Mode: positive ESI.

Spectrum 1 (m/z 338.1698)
[70.065, 66] [C4H8N+]
[72.081, 92] [C4H10N+]
[74.060, 51] [C3H8NO+]
[84.044, 34] [C4H6NO+]
[86.096, 99] [C5H12N+]
[88.039, 36] [C3H6NO2+]
[110.071, 93] [C5H8N3+]
[120.081, 100] [C8H10N+]
[129.102, 39] [C6H13N2O+]
[136.076, 68] [C8H10NO+]
[145.097, 82] [C6H13N2O2+ (loss of C10H11NO3)]
[166.086, 53] [C9H12NO2+ (loss of C7H12N2O3)]
[173.092, 58] [C7H13N2O3+ (loss of C9H11NO2)]
[223.156, 39]
Likely formula C16H23N3O5 ([M+H]+, ion C16H24N3O5+). RT 1.6 min.

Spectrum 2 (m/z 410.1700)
[81.070, 9] [C6H9+]
[95.085, 9] [C7H11+]
[178.123, 29]
[202.123, 24]
[302.164, 10] [C17H21FN3O+ (loss of C3H2F2O2)]
[320.175, 65]
[321.179, 16]
[336.170, 20]
[355.147, 24]
[355.262, 9]
[356.266, 10]
[392.160, 100] [C20H21F3N3O2+ (loss of H2O)]
[393.163, 32]
[394.175, 24]
Ion C20H23F3N3O3+; neutral C20H22F3N3O3, RDBE 10; structure open. RT 4.6 min.

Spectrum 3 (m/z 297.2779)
[57.070, 57] [C4H9+]
[69.070, 85] [C5H9+]
[71.086, 48] [C5H11+]
[81.070, 66] [C6H9+]
[83.086, 82] [C6H11+]
[95.085, 80] [C7H11+]
[97.101, 82] [C7H13+]
[107.085, 46] [C8H11+ (loss of C11H26O2)]
[109.101, 51] [C8H13+ (loss of C11H24O2)]
[121.101, 76] [C9H13+ (loss of C10H24O2)]
[135.117, 86] [C10H15+ (loss of C9H22O2)]
[149.132, 61] [C11H17+ (loss of C8H20O2)]
[247.242, 100] [C18H31+ (loss of CH6O2)]
[265.252, 64] [C18H33O+ (loss of CH4O)]
Ion formula C19H37O2+; adduct and structure open. Class: Fatty Acyls. RT 5.7 min.

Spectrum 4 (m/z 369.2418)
[95.085, 29] [C7H11+]
[107.085, 30] [C8H11+]
[145.101, 33] [C11H13+]
[159.117, 29] [C12H15+]
[209.132, 59] [C16H17+ (loss of C8H16O3)]
[213.164, 37] [C16H21+ (loss of C8H12O3)]
[227.143, 43] [C16H19O+ (loss of C8H14O2)]
[229.159, 36] [C16H21O+ (loss of C8H12O2)]
[323.236, 73] [C23H31O+ (loss of CH2O2)]
[333.221, 30] [C24H29O+ (loss of 2 H2O)]
[351.232, 96] [C24H31O2+ (loss of H2O)]
[352.235, 31]
[353.247, 56]
[369.242, 100] [precursor]
Ion formula C24H33O3+; adduct and structure open. Class: Steroids and steroid derivatives. RT 3.9 min.

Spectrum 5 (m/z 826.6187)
[145.101, 17] [C11H13+]
[149.133, 6] [C11H17+]
[309.257, 51] [C23H33+]
[310.260, 11]
[337.252, 17] [C24H33O+]
[355.263, 42] [C24H35O2+]
[356.267, 8]
[373.274, 59] [C24H37O3+]
[374.278, 13]
[391.284, 37] [C24H39O4+]
[392.287, 8]
[436.342, 100] [C26H46NO4+]
[437.346, 33]
[492.404, 13] [C30H54NO4+]
Ion formula C50H84NO8+; adduct and structure open. This ion alone may not settle the call. RT 4.8 min.

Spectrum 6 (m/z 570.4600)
[57.070, 22] [C4H9+]
[71.086, 25] [C5H11+]
[73.065, 5] [C4H9O+]
[85.101, 17] [C6H13+]
[87.044, 5] [C4H7O2+]
[89.060, 100] [C4H9O2+]
[90.064, 5]
[117.091, 4] [C6H13O2+]
[133.086, 57] [C6H13O3+]
[134.089, 4]
[177.112, 16] [C8H17O4+]
[371.227, 10]
[447.345, 5]
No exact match. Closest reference: Polidocanol, CCCCCCCCCCCCOCCOCCOCCOCCOCCOCCOCCOCCOCCO ([M+NH4]+ 600.4681), shifted by -30.0106 (-CH2O). That gives C29H60O9 ([M+NH4]+). The scaffold is a hypothesis. RT 5.6 min.

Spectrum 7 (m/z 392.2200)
[70.065, 100] [C4H8N+]
[72.081, 93] [C4H10N+]
[86.096, 83] [C5H12N+]
[120.081, 31] [C8H10N+]
[128.107, 24] [C7H14NO+]
[129.102, 13] [C6H13N2O+]
[136.076, 29] [C8H10NO+]
[149.023, 21] [C8H5O3+]
[166.086, 15] [C9H12NO2+]
[185.165, 19] [C10H21N2O+]
[201.124, 27] [C9H17N2O3+ (loss of C11H13NO2)]
[229.119, 16] [C10H17N2O4+ (loss of C10H13NO)]
[229.154, 42] [C11H21N2O3+ (loss of C9H9NO2)]
[279.133, 14] [C14H19N2O4+ (loss of C6H11NO)]
Likely formula C20H29N3O5 ([M+H]+, ion C20H30N3O5+). RT 2.2 min.

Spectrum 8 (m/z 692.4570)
[57.070, 13] [C4H9+]
[71.086, 26] [C5H11+]
[85.101, 16] [C6H13+]
[87.044, 43] [C4H7O2+]
[89.060, 23] [C4H9O2+]
[103.039, 100] [C4H7O3+]
[121.065, 11] [C8H9O+]
[131.070, 13] [C6H11O3+]
[133.086, 14] [C6H13O3+]
[147.067, 11]
[184.073, 11]
[247.205, 11] [C17H27O+]
[291.231, 16] [C19H31O2+]
[357.278, 21] [C24H37O2+]
Likely formula C35H62O12 ([M+NH4]+, ion C35H66NO12+). RT 5.4 min.
Structure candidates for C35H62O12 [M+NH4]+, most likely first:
  CCCCCCCCCc1ccc(OCCOCCOCCOCCOCCOCCOCCOCCOCCOCC(=O)O)cc1 48%
  CCC(C)CCC(CC)c1ccc(OCCOCCOCCOCCOCCOCCOCCOCCOCCOCC(=O)O)cc1 7%
  none of these 45%

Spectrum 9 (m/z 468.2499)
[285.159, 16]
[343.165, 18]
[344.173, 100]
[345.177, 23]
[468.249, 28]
No confident match or formula. RT 3.2 min.

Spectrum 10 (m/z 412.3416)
[60.081, 13] [C3H10N+]
[69.070, 4] [C5H9+]
[81.070, 5] [C6H9+]
[84.081, 4] [C5H10N+]
[85.028, 100] [C4H5O2+]
[95.086, 8] [C7H11+]
[107.086, 4] [C8H11+]
[109.101, 7] [C8H13+]
[135.117, 5] [C10H15+]
[145.061, 11]
[235.169, 4]
[371.258, 4]
[395.293, 6]
[412.342, 39] [precursor]
CAR 17:1, C24H45NO4, [M+H]+; acylcarnitine by its class-specific fragments. RT 5.2 min.

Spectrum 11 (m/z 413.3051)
[81.070, 13]
[95.085, 16] [C7H11+]
[97.101, 18]
[107.086, 14] [C8H11+]
[109.101, 12] [C8H13+]
[133.101, 11] [C10H13+]
[145.101, 18] [C11H13+]
[147.117, 11] [C11H15+]
[159.117, 22] [C12H15+]
[253.195, 10] [C19H25+ (loss of C8H16O3)]
[395.294, 42] [C27H39O2+ (loss of H2O)]
[396.298, 16]
[397.310, 39]
[413.305, 100] [precursor]
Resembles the [M+H-2H2O]+ spectrum of Latimerol (CC(CCCC(CO)CO)C1CCC2C3C(O)CC4CC(O)CCC4(C)C3CC(O)C12C, m/z 417.3363); the precursor differs by -H4. That gives C27H41O3+. The scaffold is a hypothesis. RT 4.5 min.

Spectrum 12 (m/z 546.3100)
[145.101, 5] [C11H13+]
[159.117, 5] [C12H15+]
[180.102, 5] [C10H14NO2+]
[269.189, 7] [C19H25O+]
[377.284, 5]
[395.294, 41] [C24H43O2S+ (loss of C3H5NO6)]
[396.298, 14]
[413.305, 100] [C24H45O3S+ (loss of C3H3NO5)]
[414.308, 34]
[415.316, 5]
[466.353, 33] [C27H48NO5+ (loss of SO3)]
[467.356, 11]
Ion formula C27H48NO8S+; adduct and structure open. Class: Steroids and steroid derivatives. RT 4.4 min.

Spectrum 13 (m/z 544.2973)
[81.070, 19] [C6H9+]
[95.085, 19] [C7H11+]
[109.103, 17] [C8H13+]
[119.087, 15]
[145.101, 21] [C11H13+]
[267.174, 16] [C19H23O+]
[393.279, 61]
[394.289, 14]
[395.294, 35]
[411.290, 100] [C24H43O3S+ (loss of C3H3NO5)]
[412.293, 36]
[413.304, 28]
[429.300, 66] [C24H45O4S+ (loss of C3HNO4)]
[430.303, 20]
Ion formula C27H46NO8S+; adduct and structure open. Class: Steroids and steroid derivatives. RT 4.3 min.

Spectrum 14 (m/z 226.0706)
[61.029, 10] [C2H5O2+ (loss of C8H7NO3)]
[70.065, 9] [C4H8N+ (loss of C6H4O5)]
[72.081, 6]
[84.081, 9]
[86.096, 22]
[94.065, 10] [C6H8N+ (loss of C4H4O5)]
[110.071, 8]
[113.964, 8]
[120.044, 12] [C7H6NO+ (loss of C3H6O4)]
[138.055, 100] [C7H8NO2+ (loss of C3H4O3)]
[139.058, 10]
[164.034, 7] [C8H6NO3+ (loss of C2H6O2)]
[203.134, 9]
[226.071, 10] [precursor]
Likely formula C10H11NO5 ([M+H]+, ion C10H12NO5+). Class: Benzene and substituted derivatives. RT 1.0 min.
Structure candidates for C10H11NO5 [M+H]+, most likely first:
  O=C(O)c1ccc(NC(=O)C(O)CO)cc1 (in silico) 12%
  2,3-dihydroxypropanoyl 4-aminobenzoate, Nc1ccc(C(=O)OC(=O)C(O)CO)cc1 4%
  none of these 84%

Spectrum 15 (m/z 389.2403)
[70.065, 21] [C4H8N+]
[71.086, 10] [C5H11+]
[72.081, 51] [C4H10N+]
[74.060, 12] [C3H8NO+]
[84.081, 19] [C5H10N+]
[86.096, 100] [C5H12N+]
[110.071, 13] [C5H8N3+]
[120.081, 16] [C8H10N+]
[129.102, 23] [C6H13N2O+]
[130.086, 13] [C6H12NO2+]
[143.118, 10] [C7H15N2O+]
[149.023, 58] [C8H5O3+]
[307.165, 10] [C16H23N2O4+ (loss of CH10N2O2)]
[355.187, 11]
Likely formula C17H32N4O6 ([M+H]+, ion C17H33N4O6+). RT 1.7 min.

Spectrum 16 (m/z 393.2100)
[70.065, 31] [C4H8N+]
[72.081, 21] [C4H10N+]
[86.096, 100] [C5H12N+]
[120.081, 96] [C8H10N+]
[129.102, 11] [C6H13N2O+]
[143.118, 12] [C7H15N2O+]
[166.086, 14] [C9H12NO2+]
[183.113, 12] [C9H15N2O2+]
[200.139, 19] [C9H18N3O2+ (loss of C10H11NO3)]
[201.124, 34] [C9H17N2O3+ (loss of C10H12N2O2)]
[217.097, 11] [C12H13N2O2+ (loss of C7H16N2O3)]
[235.108, 15] [C12H15N2O3+ (loss of C7H14N2O2)]
[263.102, 9] [C13H15N2O4+ (loss of C6H14N2O)]
[313.151, 14] [C13H21N4O5+ (loss of C6H8)]
Likely formula C19H28N4O5 ([M+H]+, ion C19H29N4O5+). Class: Polypeptides. RT 2.6 min.

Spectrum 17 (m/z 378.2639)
[69.070, 57] [C5H9+]
[79.054, 56] [C6H7+]
[81.070, 100] [C6H9+]
[89.060, 62]
[91.054, 80] [C7H7+]
[93.070, 79] [C7H9+]
[95.085, 81] [C7H11+]
[105.070, 60] [C8H9+]
[107.086, 54] [C8H11+]
[119.086, 63] [C9H11+]
[126.022, 72]
[131.086, 73] [C10H11+]
[145.101, 57] [C11H13+]
[359.285, 70]
Ion formula C22H36NO4+; adduct and structure open. Class: Fatty Acyls. RT 5.1 min.

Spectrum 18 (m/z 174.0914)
[130.065, 10] [C9H8N+ (loss of C2H4O)]
[146.060, 41] [C9H8NO+ (loss of C2H4)]
[147.064, 4]
[174.091, 100] [precursor]
Ion formula C11H12NO+; adduct and structure open. RT 2.8 min.

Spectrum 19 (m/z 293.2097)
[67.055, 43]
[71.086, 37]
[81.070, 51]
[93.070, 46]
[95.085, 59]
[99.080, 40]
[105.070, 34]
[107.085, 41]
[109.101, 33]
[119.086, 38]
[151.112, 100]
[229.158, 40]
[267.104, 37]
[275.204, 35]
No confident match or formula. RT 3.3 min.

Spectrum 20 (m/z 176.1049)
[58.066, 36] [C3H8N+ (loss of C6H7NaO)]
[70.065, 68] [C4H8N+ (loss of C5H7NaO)]
[75.027, 48]
[84.081, 100] [C5H10N+ (loss of C4H5NaO)]
[110.071, 35]
[113.071, 32]
[116.071, 25]
[119.049, 80]
[120.081, 93] [C8H10N+ (loss of CH5NaO)]
[125.003, 34]
[128.951, 28]
[129.103, 27]
[130.088, 33]
[159.079, 48] [C9H12NaO+ (loss of NH3)]
Ion formula C9H15NNaO+; adduct and structure open. This ion alone may not settle the call. RT 1.6 min.

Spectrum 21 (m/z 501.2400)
[70.065, 56] [C4H8N+]
[72.081, 31] [C4H10N+]
[86.096, 100] [C5H12N+]
[110.071, 64] [C5H8N3+]
[129.102, 9] [C6H13N2O+]
[166.098, 24] [C8H12N3O+]
[187.108, 14] [C8H15N2O3+]
[195.088, 17]
[197.129, 10] [C10H17N2O2+]
[211.119, 9]
[215.139, 21] [C10H19N2O3+]
[239.114, 53] [C10H15N4O3+]
[243.133, 23]
[263.138, 15] [C14H19N2O3+]
Likely formula C24H32N6O6 ([M+H]+, ion C24H33N6O6+). Class: Polypeptides. RT 2.2 min.
Structure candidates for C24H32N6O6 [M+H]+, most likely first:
  CC(O)C(N)C(=O)NC(Cc1cnc[nH]1)C(=O)N1CCCC1C(=O)NC(Cc1ccccc1)C(=O)O (in silico) 9%
  CC(O)C(NC(=O)C(N)Cc1cnc[nH]1)C(=O)N1CCCC1C(=O)NC(Cc1ccccc1)C(=O)O (in silico) 5%
  none of these 86%

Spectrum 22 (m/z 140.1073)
[67.055, 2] [C5H7+ (loss of C3H7NO)]
[72.937, 5]
[90.948, 3]
[95.049, 3] [C6H7O+ (loss of C2H7N)]
[95.086, 14] [C7H11+ (loss of CH3NO)]
[111.068, 7]
[112.076, 9] [C6H10NO+ (loss of C2H4)]
[113.964, 13]
[116.967, 10]
[122.060, 4]
[122.097, 10] [C8H12N+ (loss of H2O)]
[123.080, 11] [C8H11O+ (loss of NH3)]
[131.975, 7]
[140.107, 100] [precursor]
Ion formula C8H14NO+; adduct and structure open. RT 2.5 min.

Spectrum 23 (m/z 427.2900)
[70.065, 100] [C4H8N+]
[72.081, 56] [C4H10N+]
[86.096, 72] [C5H12N+]
[110.071, 9] [C5H8N3+]
[116.071, 24] [C5H10NO2+]
[120.081, 41] [C8H10N+]
[129.102, 7] [C6H13N2O+]
[136.076, 10] [C8H10NO+]
[171.149, 9] [C9H19N2O+]
[185.165, 10] [C10H21N2O+]
[215.139, 43] [C10H19N2O3+]
[219.149, 15] [C13H19N2O+]
[229.154, 61] [C11H21N2O3+ (loss of C10H18N2O2)]
[230.158, 7]
Likely formula C21H38N4O5 ([M+H]+, ion C21H39N4O5+). Class: Polypeptides. RT 2.4 min.

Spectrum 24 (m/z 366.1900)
[81.070, 20] [C6H9+]
[95.085, 26] [C7H11+]
[107.085, 18] [C8H11+]
[121.101, 24] [C9H13+]
[126.022, 97] [C2H8NO3S+]
[159.117, 23] [C12H15+]
[194.191, 19] [C13H24N+ (loss of C3H8O6S)]
[240.196, 25] [C14H26NO2+ (loss of C2H6O4S)]
[267.174, 32]
[285.184, 62]
[303.195, 27]
[330.173, 100] [C16H28NO4S+ (loss of 2 H2O)]
[331.191, 30]
[348.184, 44] [C16H30NO5S+ (loss of H2O)]
Likely formula C16H31NO6S ([M+H]+, ion C16H32NO6S+). RT 3.6 min.
Structure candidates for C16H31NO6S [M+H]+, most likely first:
  O=C(O)CCCCCCCCCCCCC(=O)NCCS(=O)(=O)O (in silico) 18%
  none of these 82%

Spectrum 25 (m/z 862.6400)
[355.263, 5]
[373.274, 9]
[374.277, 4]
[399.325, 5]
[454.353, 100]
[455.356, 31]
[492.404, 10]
Unknown. RT 4.3 min.

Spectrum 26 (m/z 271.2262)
[57.070, 39] [C4H9+]
[69.070, 48] [C5H9+]
[81.070, 53] [C6H9+ (loss of C10H22O3)]
[83.086, 42] [C6H11+ (loss of C10H20O3)]
[85.101, 93] [C6H13+ (loss of C10H18O3)]
[95.085, 68] [C7H11+ (loss of C9H20O3)]
[97.101, 53] [C7H13+ (loss of C9H18O3)]
[107.085, 33] [C8H11+ (loss of C8H20O3)]
[109.101, 45] [C8H13+ (loss of C8H18O3)]
[111.117, 26]
[113.096, 100] [C7H13O+ (loss of C9H18O2)]
[123.117, 27] [C9H15+ (loss of C7H16O3)]
[217.195, 41] [C16H25+ (loss of 3 H2O)]
[271.226, 42] [precursor]
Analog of FA 18:1;O2; mass difference -44.0262, -C2H4O. Formula C16H30O3, [M+H]+. Treat the relationship as a lead only. RT 5.3 min.

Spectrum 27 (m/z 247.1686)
[81.071, 23] [C6H9+ (loss of C10H14O2)]
[95.086, 31] [C7H11+ (loss of C9H12O2)]
[107.086, 17] [C8H11+ (loss of C8H12O2)]
[109.101, 27] [C8H13+ (loss of C8H10O2)]
[123.044, 19] [C7H7O2+ (loss of C9H16)]
[123.080, 17] [C8H11O+ (loss of C8H12O)]
[124.087, 36]
[147.117, 26] [C11H15+ (loss of C5H8O2)]
[159.117, 17] [C12H15+ (loss of C4H8O2)]
[201.164, 33] [C15H21+ (loss of CH2O2)]
[219.174, 17] [C15H23O+ (loss of CO)]
[229.146, 29]
[229.164, 35]
[247.169, 100] [precursor]
Ion formula C16H23O2+; adduct and structure open. RT 3.6 min.

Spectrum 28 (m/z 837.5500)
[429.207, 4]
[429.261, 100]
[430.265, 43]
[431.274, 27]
Unknown. RT 4.1 min.

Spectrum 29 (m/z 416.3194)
[81.070, 21] [C6H9+]
[95.085, 20] [C7H11+]
[107.086, 16] [C8H11+]
[109.101, 17] [C8H13+]
[119.086, 15] [C9H11+]
[121.101, 20] [C9H13+]
[133.101, 14] [C10H13+]
[135.117, 30] [C10H15+]
[147.117, 23] [C11H15+]
[161.132, 19] [C12H17+]
[175.148, 14] [C13H19+]
[339.268, 14] [C24H35O+ (loss of C2H7NO2)]
[357.279, 100] [C24H37O2+ (loss of C2H5NO)]
[358.282, 33]
Ion formula C26H42NO3+; adduct and structure open. Class: Steroids and steroid derivatives. RT 4.7 min.

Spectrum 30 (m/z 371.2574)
[81.070, 11]
[95.085, 10] [C7H11+]
[97.065, 11] [C6H9O+]
[107.085, 10] [C8H11+]
[121.101, 11] [C9H13+]
[135.117, 13] [C10H15+]
[149.096, 12] [C10H13O+]
[161.096, 13] [C11H13O+]
[175.112, 10] [C12H15O+ (loss of C12H20O2)]
[175.148, 10] [C13H19+ (loss of C11H16O3)]
[217.158, 13] [C15H21O+ (loss of C9H14O2)]
[235.169, 48] [C15H23O2+ (loss of C9H12O)]
[355.263, 18]
[371.258, 100] [precursor]
Level 3: C24H34O3 | [M+H]+ | CC(CCC(=O)O)C1CCC2C3=CC=C4CC(=O)CCC4(C)C3CCC21C or isomer. RT 5.2 min.

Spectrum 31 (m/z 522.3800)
[81.070, 47] [C6H9+]
[86.096, 85] [C5H12N+]
[95.085, 56] [C7H11+]
[107.085, 47] [C8H11+]
[121.101, 40] [C9H13+]
[126.022, 63]
[132.102, 100] [C6H14NO2+]
[145.101, 40] [C11H13+]
[159.117, 45] [C12H15+]
[161.132, 39] [C12H17+]
[197.081, 73] [C10H13O4+]
[201.164, 39] [C15H21+]
[286.179, 41] [C18H24NO2+]
[504.313, 38]
Likely formula C30H51NO6 ([M+H]+, ion C30H52NO6+). Class: Steroids and steroid derivatives. RT 4.6 min.
Structure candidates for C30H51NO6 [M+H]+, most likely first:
  CC(C)CC(NC(=O)CCC(C)C1CCC2C3C(O)C(O)C4CC(O)CCC4(C)C3CCC12C)C(=O)O (in silico) 20%
  Ile/Leu-gMCA, CCC(C)C(NC(=O)CCC(C)C1CCC2C3C(O)C(O)C4CC(O)CCC4(C)C3CCC12C)C(=O)O (in silico) 3%
  none of these 77%

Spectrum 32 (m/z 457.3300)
[81.070, 22] [C6H9+]
[95.085, 32] [C7H11+]
[107.085, 20] [C8H11+]
[109.101, 30] [C8H13+]
[119.086, 20] [C9H11+]
[121.101, 21] [C9H13+]
[149.096, 100] [C10H13O+]
[165.091, 22] [C10H13O2+]
[175.148, 19] [C13H19+]
[179.070, 30] [C10H11O3+]
[187.148, 20] [C14H19+]
[189.164, 20] [C14H21+]
[411.326, 31] [C28H43O2+ (loss of CH2O2)]
[439.319, 21] [C29H43O3+ (loss of H2O)]
Likely formula C29H44O4 ([M+H]+, ion C29H45O4+). RT 5.2 min.
Structure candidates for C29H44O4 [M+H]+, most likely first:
  30-Norhederagenin, C=C1CCC2(C(=O)O)CCC3(C)C(=CCC4C5(C)CCC(O)C(C)(CO)C5CCC43C)C2C1 11%
  CC(C)=CCCC1=C2C(CC3(C)C2CC(O)C2C4(C)CCC(O)C(C)C4CCC23C)OC1=O 4%
  none of these 85%

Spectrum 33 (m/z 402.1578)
[70.065, 8] [C4H8N+]
[72.081, 8] [C4H10N+]
[86.096, 15] [C5H12N+]
[126.022, 66] [C2H8NO3S+]
[165.091, 16] [C10H13O2+]
[189.091, 10] [C12H13O2+]
[199.112, 7] [C14H15O+]
[217.122, 15] [C14H17O2+ (loss of C4H11NO5S)]
[231.138, 36] [C15H19O2+ (loss of C3H9NO5S)]
[241.122, 15] [C16H17O2+ (loss of C2H11NO5S)]
[259.132, 100] [C16H19O3+ (loss of C2H9NO4S)]
[260.136, 18]
[384.147, 36] [C18H26NO6S+ (loss of H2O)]
[385.149, 8]
Likely formula C18H27NO7S ([M+H]+, ion C18H28NO7S+). RT 2.9 min.
Structure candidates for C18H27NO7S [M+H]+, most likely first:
  CC1=C(C)C(=O)C(CCC(C)(O)CCC(=O)NCCS(=O)(=O)O)=C(C)C1=O (in silico) 11%
  none of these 89%

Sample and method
Species: Mus musculus
Mass spectrometer: Q Exactive
Sample: material: feces; health: healthy; time: age 12 weeks; method: RPLC positive mode Q Exactive; genotype: Ldlr knockout; medium: high-fat diet; treatment: air (control)
Study: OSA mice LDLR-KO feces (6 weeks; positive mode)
